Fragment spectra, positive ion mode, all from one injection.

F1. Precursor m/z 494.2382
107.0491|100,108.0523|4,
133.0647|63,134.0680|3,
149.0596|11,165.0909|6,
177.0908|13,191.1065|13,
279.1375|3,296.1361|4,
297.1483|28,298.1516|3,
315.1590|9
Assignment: Putatively 1,7-bis(4-hydroxyphenyl)-5-[(2R,3R,4S,5S,6R)-3,4,5-trihydroxy-6-(hydroxymethyl)oxan-2-yl]oxyheptan-3-one (C25H32O9, [M+NH4]+): O=C(CCc1ccc(O)cc1)CC(CCc1ccc(O)cc1)OC1OC(CO)C(O)C(O)C1O Stereochemistry is not determined. (Phenylpropanoids and polyketides / Diarylheptanoids). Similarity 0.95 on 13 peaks. Retention 219 s.
Annotated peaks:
- 107.0491 C7H7O+
- 133.0647 C9H9O+
- 149.0596 C9H9O2+
- 165.0909 C10H13O2+
- 177.0908 C11H13O2+
- 191.1065 C12H15O2+
- 297.1483 C19H21O3+
- 315.1590 C19H23O4+

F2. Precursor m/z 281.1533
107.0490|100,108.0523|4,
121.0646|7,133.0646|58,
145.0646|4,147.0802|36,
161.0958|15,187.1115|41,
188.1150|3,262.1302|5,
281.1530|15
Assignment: The ion is C19H21O2+. (p = 0.98). Retention 214 s.
Annotated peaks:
- 107.0490 C7H7O+
- 121.0646 C8H9O+
- 133.0646 C9H9O+
- 145.0646 C10H9O+
- 147.0802 C10H11O+
- 161.0958 C11H13O+
- 187.1115 C13H15O+ (C6H6O lost)
- 281.1530 C19H21O2+ precursor

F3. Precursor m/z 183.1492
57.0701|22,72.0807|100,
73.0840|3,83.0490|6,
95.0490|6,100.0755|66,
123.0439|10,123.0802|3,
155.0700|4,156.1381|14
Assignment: The ion is C10H19N2O+. (p = 1.00). Retention 210 s.
Annotated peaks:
- 57.0701 C4H9+
- 72.0807 C4H10N+
- 83.0490 C5H7O+
- 95.0490 C6H7O+ (C4H12N2 lost)
- 100.0755 C5H10NO+ (C5H9N lost)
- 156.1381 C9H18NO+ (HCN lost)

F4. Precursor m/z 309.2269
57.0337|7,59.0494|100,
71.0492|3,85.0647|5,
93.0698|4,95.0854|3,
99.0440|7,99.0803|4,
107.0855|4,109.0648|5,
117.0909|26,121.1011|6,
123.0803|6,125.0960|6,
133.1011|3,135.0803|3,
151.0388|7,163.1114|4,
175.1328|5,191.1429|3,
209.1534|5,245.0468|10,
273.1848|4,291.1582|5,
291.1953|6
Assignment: Ion C15H33O6+, likely [M+H]+ of C15H32O6; structure open. (p = 0.99). Retention 222 s.
Ranked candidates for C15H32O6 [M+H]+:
- PPG (5), CC(O)COC(C)COC(C)COC(C)COC(C)CO, p=0.12
- not listed, p=0.88
Annotated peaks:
- 57.0337 C3H5O+
- 59.0494 C3H7O+
- 85.0647 C5H9O+
- 99.0440 C5H7O2+
- 99.0803 C6H11O+
- 107.0855 C8H11+
- 109.0648 C7H9O+
- 117.0909 C6H13O2+
- 121.1011 C9H13+
- 123.0803 C8H11O+
- 125.0960 C8H13O+
- 163.1114 C11H15O+
- 175.1328 C9H19O3+
- 209.1534 C13H21O2+

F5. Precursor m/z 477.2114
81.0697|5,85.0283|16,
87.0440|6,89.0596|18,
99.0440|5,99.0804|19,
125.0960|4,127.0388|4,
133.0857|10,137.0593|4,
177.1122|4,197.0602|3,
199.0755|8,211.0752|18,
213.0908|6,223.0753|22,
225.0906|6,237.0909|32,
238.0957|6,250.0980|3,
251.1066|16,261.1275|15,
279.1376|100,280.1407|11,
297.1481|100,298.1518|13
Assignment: Ion C25H33O9+, likely [M+H]+ of C25H32O9; structure open. (p = 0.98). Retention 223 s.
Annotated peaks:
- 81.0697 C6H9+
- 85.0283 C4H5O2+
- 87.0440 C4H7O2+
- 89.0596 C4H9O2+
- 99.0440 C5H7O2+
- 99.0804 C6H11O+
- 125.0960 C8H13O+
- 133.0857 C6H13O3+
- 199.0755 C13H11O2+
- 211.0752 C14H11O2+
- 213.0908 C14H13O2+
- 223.0753 C15H11O2+
- 225.0906 C15H13O2+
- 237.0909 C16H13O2+
- 251.1066 C17H15O2+
- 261.1275 C19H17O+
- 279.1376 C19H19O2+
- 297.1481 C19H21O3+

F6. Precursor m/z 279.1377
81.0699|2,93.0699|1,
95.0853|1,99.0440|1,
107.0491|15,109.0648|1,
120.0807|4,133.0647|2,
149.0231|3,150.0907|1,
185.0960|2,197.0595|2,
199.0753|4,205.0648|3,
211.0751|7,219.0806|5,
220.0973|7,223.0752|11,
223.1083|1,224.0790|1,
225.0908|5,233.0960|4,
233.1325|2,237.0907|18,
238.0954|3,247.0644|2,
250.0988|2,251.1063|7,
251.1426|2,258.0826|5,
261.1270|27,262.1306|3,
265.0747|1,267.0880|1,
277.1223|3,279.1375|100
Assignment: Level 4: C19H19O2+. Retention 216 s.
Annotated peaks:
- 81.0699 C6H9+
- 93.0699 C7H9+
- 95.0853 C7H11+
- 107.0491 C7H7O+
- 109.0648 C7H9O+
- 133.0647 C9H9O+
- 185.0960 C13H13O+ (C6H6O lost)
- 197.0595 C13H9O2+ (C6H10 lost)
- 199.0753 C13H11O2+ (C6H8 lost)
- 205.0648 C15H9O+ (C4H10O lost)
- 211.0751 C14H11O2+ (C5H8 lost)
- 219.0806 C16H11O+ (C3H8O lost)
- 223.0752 C15H11O2+ (C4H8 lost)
- 225.0908 C15H13O2+ (C4H6 lost)
- 233.0960 C17H13O+ (C2H6O lost)
- 233.1325 C18H17+ (CH2O2 lost)
- 237.0907 C16H13O2+ (C3H6 lost)
- 251.1063 C17H15O2+ (C2H4 lost)
- 251.1426 C18H19O+ (CO lost)
- 261.1270 C19H17O+ (H2O lost)
- 279.1375 C19H19O2+ precursor

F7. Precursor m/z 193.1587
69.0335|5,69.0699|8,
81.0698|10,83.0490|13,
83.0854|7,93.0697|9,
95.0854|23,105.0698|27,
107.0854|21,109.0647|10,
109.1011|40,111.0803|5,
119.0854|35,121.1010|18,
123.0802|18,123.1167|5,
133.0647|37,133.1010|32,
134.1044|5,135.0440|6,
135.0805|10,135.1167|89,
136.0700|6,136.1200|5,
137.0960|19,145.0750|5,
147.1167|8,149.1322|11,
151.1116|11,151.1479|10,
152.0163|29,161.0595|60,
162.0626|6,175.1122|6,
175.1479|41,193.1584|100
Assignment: The ion is C13H21O+. (p = 1.00). Retention 210 s.
Ranked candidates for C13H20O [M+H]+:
- Ionone, CC(=O)C=CC1C(C)=CCCC1(C)C, p=0.12
- not listed, p=0.88
Annotated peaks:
- 69.0335 C4H5O+
- 69.0699 C5H9+
- 81.0698 C6H9+
- 83.0490 C5H7O+
- 83.0854 C6H11+
- 93.0697 C7H9+
- 95.0854 C7H11+ (C6H10O lost)
- 105.0698 C8H9+ (C5H12O lost)
- 107.0854 C8H11+ (C5H10O lost)
- 109.0647 C7H9O+ (C6H12 lost)
- 109.1011 C8H13+ (C5H8O lost)
- 111.0803 C7H11O+ (C6H10 lost)
- 119.0854 C9H11+ (C4H10O lost)
- 121.1010 C9H13+ (C4H8O lost)
- 123.0802 C8H11O+ (C5H10 lost)
- 123.1167 C9H15+ (C4H6O lost)
- 133.1010 C10H13+ (C3H8O lost)
- 135.0805 C9H11O+ (C4H10 lost)
- 135.1167 C10H15+ (C3H6O lost)
- 137.0960 C9H13O+ (C4H8 lost)
- 147.1167 C11H15+ (C2H6O lost)
- 149.1322 C11H17+ (C2H4O lost)
- 151.1116 C10H15O+ (C3H6 lost)
- 151.1479 C11H19+ (C2H2O lost)
- 175.1479 C13H19+ (H2O lost)
- 193.1584 C13H21O+ precursor

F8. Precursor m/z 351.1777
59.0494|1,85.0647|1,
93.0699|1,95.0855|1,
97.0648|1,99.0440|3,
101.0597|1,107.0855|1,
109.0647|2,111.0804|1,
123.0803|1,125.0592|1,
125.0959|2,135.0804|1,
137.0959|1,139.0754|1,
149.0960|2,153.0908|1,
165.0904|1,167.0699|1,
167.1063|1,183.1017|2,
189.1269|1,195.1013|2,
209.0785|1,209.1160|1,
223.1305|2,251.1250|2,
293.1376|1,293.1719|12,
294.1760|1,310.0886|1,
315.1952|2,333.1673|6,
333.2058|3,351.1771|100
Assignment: Ion C17H28NaO6+, likely [M+Na]+ of C17H28O6; structure open. (p = 0.91). Retention 214 s.
Annotated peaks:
- 59.0494 C3H7O+
- 85.0647 C5H9O+
- 93.0699 C7H9+
- 95.0855 C7H11+
- 97.0648 C6H9O+
- 99.0440 C5H7O2+
- 101.0597 C5H9O2+
- 107.0855 C8H11+
- 109.0647 C7H9O+
- 111.0804 C7H11O+
- 123.0803 C8H11O+
- 125.0592 C7H9O2+
- 125.0959 C8H13O+
- 135.0804 C9H11O+
- 137.0959 C9H13O+
- 139.0754 C8H11O2+
- 149.0960 C10H13O+
- 153.0908 C9H13O2+
- 165.0904 C10H13O2+
- 167.0699 C9H11O3+
- 167.1063 C10H15O2+
- 183.1017 C10H15O3+
- 189.1269 C13H17O+
- 195.1013 C11H15O3+
- 209.0785 C9H14NaO4+
- 223.1305 C11H20NaO3+
- 251.1250 C12H20NaO4+
- 293.1719 C15H26NaO4+ (C2H2O2 lost)
- 333.1673 C17H26NaO5+ (H2O lost)
- 351.1771 C17H28NaO6+ precursor

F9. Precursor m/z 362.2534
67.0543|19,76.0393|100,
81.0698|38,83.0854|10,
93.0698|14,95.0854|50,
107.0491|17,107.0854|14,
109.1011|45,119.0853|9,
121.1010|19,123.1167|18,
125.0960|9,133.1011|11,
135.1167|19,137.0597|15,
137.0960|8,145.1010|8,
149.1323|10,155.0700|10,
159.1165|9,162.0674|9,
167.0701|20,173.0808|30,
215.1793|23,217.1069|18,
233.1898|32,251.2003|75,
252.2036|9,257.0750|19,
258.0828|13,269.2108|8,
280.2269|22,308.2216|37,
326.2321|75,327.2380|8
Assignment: Ion C18H36NO6+, likely [M+H]+ of C18H35NO6; structure open. Likely class: Carboxylic acids and derivatives. (p = 0.96). Retention 219 s.
Ranked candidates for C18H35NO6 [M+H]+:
- O=C(O)CNC(=O)CCCCCCCC(O)C(O)CCCCCCO (in silico), p=0.16
- not listed, p=0.84
Annotated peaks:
- 67.0543 C5H7+
- 76.0393 C2H6NO2+
- 81.0698 C6H9+
- 83.0854 C6H11+
- 93.0698 C7H9+
- 95.0854 C7H11+
- 107.0491 C7H7O+
- 107.0854 C8H11+
- 109.1011 C8H13+
- 119.0853 C9H11+
- 121.1010 C9H13+
- 123.1167 C9H15+
- 125.0960 C8H13O+
- 133.1011 C10H13+
- 135.1167 C10H15+
- 137.0597 C8H9O2+
- 137.0960 C9H13O+
- 145.1010 C11H13+
- 149.1323 C11H17+
- 155.0700 C8H11O3+
- 159.1165 C12H15+
- 167.0701 C9H11O3+
- 173.0808 C8H13O4+
- 215.1793 C16H23+
- 217.1069 C10H17O5+
- 233.1898 C16H25O+
- 251.2003 C16H27O2+
- 269.2108 C16H29O3+ (C2H7NO3 lost)
- 280.2269 C17H30NO2+ (CH6O4 lost)
- 308.2216 C18H30NO3+ (3 H2O lost)
- 326.2321 C18H32NO4+ (2 H2O lost)

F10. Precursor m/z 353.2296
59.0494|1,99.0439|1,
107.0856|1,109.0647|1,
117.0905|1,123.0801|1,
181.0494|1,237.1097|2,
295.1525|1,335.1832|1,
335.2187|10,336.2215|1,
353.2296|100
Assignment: Ion C18H34NaO5+, likely [M+Na]+ of C18H34O5; structure open. (p = 0.98). Retention 218 s.
Annotated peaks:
- 59.0494 C3H7O+
- 99.0439 C5H7O2+
- 107.0856 C8H11+
- 109.0647 C7H9O+
- 117.0905 C6H13O2+
- 123.0801 C8H11O+
- 237.1097 C11H18NaO4+
- 335.2187 C18H32NaO4+ (H2O lost)
- 353.2296 C18H34NaO5+ precursor

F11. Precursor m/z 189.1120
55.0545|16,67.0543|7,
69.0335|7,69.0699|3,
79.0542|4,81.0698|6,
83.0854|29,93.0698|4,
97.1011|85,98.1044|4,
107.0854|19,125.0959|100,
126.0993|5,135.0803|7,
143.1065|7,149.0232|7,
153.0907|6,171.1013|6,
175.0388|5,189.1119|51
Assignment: The ion is C9H17O4+. Likely class: Fatty Acyls. Possibly formed in the source. (p = 1.00). Retention 207 s.
Annotated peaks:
- 55.0545 C4H7+
- 67.0543 C5H7+
- 69.0335 C4H5O+
- 79.0542 C6H7+
- 81.0698 C6H9+
- 83.0854 C6H11+
- 93.0698 C7H9+ (C2H8O4 lost)
- 97.1011 C7H13+ (C2H4O4 lost)
- 107.0854 C8H11+ (CH6O4 lost)
- 125.0959 C8H13O+ (CH2O2 + H2O lost)
- 135.0803 C9H11O+ (3 H2O lost)
- 143.1065 C8H15O2+ (CH2O2 lost)
- 153.0907 C9H13O2+ (2 H2O lost)
- 171.1013 C9H15O3+ (H2O lost)
- 189.1119 C9H17O4+ precursor

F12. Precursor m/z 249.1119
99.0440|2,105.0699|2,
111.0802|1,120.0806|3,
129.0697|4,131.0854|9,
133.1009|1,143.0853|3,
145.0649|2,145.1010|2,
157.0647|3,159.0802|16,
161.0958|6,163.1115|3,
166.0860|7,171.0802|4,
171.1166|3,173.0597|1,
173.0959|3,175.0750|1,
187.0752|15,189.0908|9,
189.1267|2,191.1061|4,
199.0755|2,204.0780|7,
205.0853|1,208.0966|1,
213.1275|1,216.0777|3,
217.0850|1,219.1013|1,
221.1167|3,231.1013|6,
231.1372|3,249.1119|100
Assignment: The ion is best explained as C14H17O4+. Retention 222 s.
Annotated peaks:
- 99.0440 C5H7O2+
- 105.0699 C8H9+
- 111.0802 C7H11O+
- 129.0697 C10H9+
- 131.0854 C10H11+
- 133.1009 C10H13+
- 143.0853 C11H11+
- 145.0649 C10H9O+
- 145.1010 C11H13+
- 157.0647 C11H9O+ (C3H8O3 lost)
- 159.0802 C11H11O+ (C3H6O3 lost)
- 161.0958 C11H13O+ (C3H4O3 lost)
- 163.1115 C11H15O+ (C3H2O3 lost)
- 171.0802 C12H11O+ (C2H6O3 lost)
- 171.1166 C13H15+ (CH2O4 lost)
- 173.0597 C11H9O2+ (C3H8O2 lost)
- 173.0959 C12H13O+ (C2H4O3 lost)
- 175.0750 C11H11O2+ (C3H6O2 lost)
- 187.0752 C12H11O2+ (C2H6O2 lost)
- 189.0908 C12H13O2+ (C2H4O2 lost)
- 191.1061 C12H15O2+ (C2H2O2 lost)
- 199.0755 C13H11O2+ (CH6O2 lost)
- 204.0780 C12H12O3+•
- 205.0853 C12H13O3+ (C2H4O lost)
- 216.0777 C13H12O3+•
- 217.0850 C13H13O3+ (CH4O lost)
- 219.1013 C13H15O3+ (CH2O lost)
- 221.1167 C13H17O3+ (CO lost)
- 231.1013 C14H15O3+ (H2O lost)
- 249.1119 C14H17O4+ precursor

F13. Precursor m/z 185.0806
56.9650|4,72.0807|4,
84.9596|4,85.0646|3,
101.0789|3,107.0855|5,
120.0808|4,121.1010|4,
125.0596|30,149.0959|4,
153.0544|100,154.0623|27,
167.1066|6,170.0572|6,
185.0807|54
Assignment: [M+H]+ of C9H12O4. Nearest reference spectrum 3,4,5-Trimethoxyphenol, COc1cc(O)cc(OC)c1OC; the fit is partial, so an isomer is as likely. Class: Phenols. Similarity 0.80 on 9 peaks. Retention 220 s.
Annotated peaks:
- 125.0596 C7H9O2+ (C2H4O2 lost)
- 153.0544 C8H9O3+ (CH4O lost)
- 154.0623 C8H10O3+•
- 185.0807 C9H13O4+ precursor

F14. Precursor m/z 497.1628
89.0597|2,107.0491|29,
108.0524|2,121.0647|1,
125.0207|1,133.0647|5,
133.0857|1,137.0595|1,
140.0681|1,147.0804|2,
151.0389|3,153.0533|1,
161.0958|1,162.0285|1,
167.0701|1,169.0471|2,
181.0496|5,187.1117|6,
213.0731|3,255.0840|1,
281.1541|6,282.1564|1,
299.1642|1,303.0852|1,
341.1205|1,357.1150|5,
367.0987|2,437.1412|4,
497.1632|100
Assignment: Ion C21H30NaO12+, likely [M+Na]+ of C21H30O12; structure open. (p = 0.99). Retention 212 s.
Annotated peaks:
- 89.0597 C4H9O2+
- 107.0491 C7H7O+
- 133.0647 C9H9O+
- 137.0595 C8H9O2+
- 147.0804 C10H11O+
- 151.0389 C8H7O3+
- 161.0958 C11H13O+
- 169.0471 C6H10NaO4+
- 181.0496 C9H9O4+
- 187.1117 C13H15O+
- 213.0731 C8H14NaO5+
- 281.1541 C19H21O2+
- 299.1642 C19H23O3+
- 341.1205 C14H22NaO8+
- 357.1150 C14H22NaO9+
- 367.0987 C15H20NaO9+
- 437.1412 C19H26NaO10+ (C2H4O2 lost)
- 497.1632 C21H30NaO12+ precursor

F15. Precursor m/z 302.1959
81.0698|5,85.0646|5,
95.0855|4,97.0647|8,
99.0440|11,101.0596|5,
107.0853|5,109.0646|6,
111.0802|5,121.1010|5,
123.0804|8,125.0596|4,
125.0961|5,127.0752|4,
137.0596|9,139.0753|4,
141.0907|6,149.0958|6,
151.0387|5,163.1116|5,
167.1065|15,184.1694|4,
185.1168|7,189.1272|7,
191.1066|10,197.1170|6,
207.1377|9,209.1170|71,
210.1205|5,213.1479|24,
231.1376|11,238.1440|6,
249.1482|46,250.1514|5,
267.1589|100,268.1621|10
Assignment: Ion C15H28NO5+, likely [M+NH4]+ of C15H24O5; structure open. (p = 0.98). Retention 210 s.
Annotated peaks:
- 81.0698 C6H9+
- 85.0646 C5H9O+
- 97.0647 C6H9O+
- 99.0440 C5H7O2+
- 101.0596 C5H9O2+
- 107.0853 C8H11+
- 109.0646 C7H9O+
- 111.0802 C7H11O+
- 121.1010 C9H13+
- 123.0804 C8H11O+
- 125.0596 C7H9O2+
- 125.0961 C8H13O+
- 127.0752 C7H11O2+
- 137.0596 C8H9O2+
- 141.0907 C8H13O2+
- 149.0958 C10H13O+
- 151.0387 C8H7O3+
- 163.1116 C11H15O+
- 167.1065 C10H15O2+
- 184.1694 C11H22NO+
- 185.1168 C10H17O3+
- 189.1272 C13H17O+
- 191.1066 C12H15O2+
- 197.1170 C11H17O3+
- 207.1377 C13H19O2+ (C2H9NO3 lost)
- 209.1170 C12H17O3+ (C3H11NO2 lost)
- 213.1479 C12H21O3+ (C3H7NO2 lost)
- 231.1376 C15H19O2+ (H9NO3 lost)
- 238.1440 C13H20NO3+ (C2H8O2 lost)
- 249.1482 C15H21O3+ (2 H2O + NH3 lost)
- 267.1589 C15H23O4+ (H2O + NH3 lost)

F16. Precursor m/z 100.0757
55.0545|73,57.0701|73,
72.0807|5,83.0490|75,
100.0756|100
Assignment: The ion is C5H10NO+. (p = 1.00). Retention 212 s.
Annotated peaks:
- 55.0545 C4H7+ (CH3NO lost)
- 57.0701 C4H9+ (HNCO lost)
- 72.0807 C4H10N+ (CO lost)
- 83.0490 C5H7O+ (NH3 lost)
- 100.0756 C5H10NO+ precursor

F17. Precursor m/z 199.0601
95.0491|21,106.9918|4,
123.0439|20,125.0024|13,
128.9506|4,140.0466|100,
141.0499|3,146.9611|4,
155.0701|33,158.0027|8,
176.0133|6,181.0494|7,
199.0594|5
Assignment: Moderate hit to Syringic acid, O=C(O)c1cc(OC)c(O)c(OC)c1; C9H10O5 as [M+H]+. The formula is firmer than the structure. Belongs to Benzenoids / Benzene and substituted derivatives. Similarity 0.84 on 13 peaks. Retention 220 s.
Annotated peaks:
- 95.0491 C6H7O+
- 123.0439 C7H7O2+ (C2H4O3 lost)
- 140.0466 C7H8O3+•
- 155.0701 C8H11O3+ (CO2 lost)
- 181.0494 C9H9O4+ (H2O lost)
- 199.0594 C9H11O5+ precursor

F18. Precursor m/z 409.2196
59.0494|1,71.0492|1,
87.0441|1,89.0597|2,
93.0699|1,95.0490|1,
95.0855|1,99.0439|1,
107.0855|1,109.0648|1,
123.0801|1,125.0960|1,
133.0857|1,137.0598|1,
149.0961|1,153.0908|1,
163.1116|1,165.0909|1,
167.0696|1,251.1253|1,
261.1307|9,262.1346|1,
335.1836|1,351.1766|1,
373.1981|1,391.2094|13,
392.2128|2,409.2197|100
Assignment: Ion C20H34NaO7+, likely [M+Na]+ of C20H34O7; structure open. (p = 0.96). Retention 212 s.
Annotated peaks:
- 59.0494 C3H7O+
- 71.0492 C4H7O+
- 87.0441 C4H7O2+
- 89.0597 C4H9O2+
- 93.0699 C7H9+
- 95.0490 C6H7O+
- 95.0855 C7H11+
- 99.0439 C5H7O2+
- 107.0855 C8H11+
- 109.0648 C7H9O+
- 123.0801 C8H11O+
- 125.0960 C8H13O+
- 133.0857 C6H13O3+
- 137.0598 C8H9O2+
- 149.0961 C10H13O+
- 153.0908 C9H13O2+
- 163.1116 C11H15O+
- 165.0909 C10H13O2+
- 167.0696 C9H11O3+
- 251.1253 C12H20NaO4+
- 261.1307 C10H22NaO6+
- 335.1836 C17H28NaO5+ (C3H6O2 lost)
- 351.1766 C17H28NaO6+ (C3H6O lost)
- 391.2094 C20H32NaO6+ (H2O lost)
- 409.2197 C20H34NaO7+ precursor

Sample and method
Source given for the study: built environment
Acquired on: Q Exactive
Sample metadata: surface location: floor_addIfOfficeOrLab; extract: 50% ethanol; material: metal surface swab; method: C18 positive ESI Q Exactive Plus; setting: teaching building
Study: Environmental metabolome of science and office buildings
Tags: built environment
